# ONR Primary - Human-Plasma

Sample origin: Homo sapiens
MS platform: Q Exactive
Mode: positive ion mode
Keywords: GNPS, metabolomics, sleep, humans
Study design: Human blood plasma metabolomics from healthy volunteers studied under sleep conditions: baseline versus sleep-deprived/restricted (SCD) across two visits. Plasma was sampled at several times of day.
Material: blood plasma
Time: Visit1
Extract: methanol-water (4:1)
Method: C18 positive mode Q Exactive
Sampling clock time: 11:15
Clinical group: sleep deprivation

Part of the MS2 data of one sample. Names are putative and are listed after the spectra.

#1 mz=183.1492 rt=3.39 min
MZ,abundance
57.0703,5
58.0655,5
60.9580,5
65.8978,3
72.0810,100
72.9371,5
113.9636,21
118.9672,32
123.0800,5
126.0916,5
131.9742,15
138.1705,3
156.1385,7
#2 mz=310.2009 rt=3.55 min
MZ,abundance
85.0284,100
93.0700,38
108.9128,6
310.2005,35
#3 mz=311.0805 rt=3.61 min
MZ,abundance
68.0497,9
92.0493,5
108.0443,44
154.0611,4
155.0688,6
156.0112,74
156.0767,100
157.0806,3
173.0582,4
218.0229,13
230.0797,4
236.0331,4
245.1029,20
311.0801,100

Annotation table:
1 (183.1492): The ion is C10H19N2O+. Estimated probability 1.00.
Peaks:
  57.0703 C4H9+
  58.0655 C3H8N+
  72.0810 C4H10N+
  123.0800 C8H11O+ loss of C2H8N2
  126.0916 C7H12NO+ loss of C3H7N
  156.1385 C9H18NO+ loss of HCN
2 (310.2009): The ion is C17H28NO4+. Likely class: Fatty Acyls.
Peaks:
  85.0284 C4H5O2+
  93.0700 C7H9+
  310.2005 precursor
3 (311.0805): [M+H]+, C12H14N4O4S, COc1cc(NS(=O)(=O)c2ccc(N)cc2)nc(OC)n1, Sulfadimethoxine [level 2] Alternative with the same formula: Sulfadoxine (COc1ncnc(NS(=O)(=O)c2ccc(N)cc2)c1OC). Class: Benzene and substituted derivatives.
Peaks:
  92.0493 C6H6N+
  108.0443 C6H6NO+
  154.0611 C6H8N3O2+
  156.0112 C6H6NO2S+
  156.0767 C6H10N3O2+
  218.0229 C6H8N3O4S+ loss of C6H7N
  245.1029 C12H13N4O2+ loss of H2O2S
  311.0801 precursor
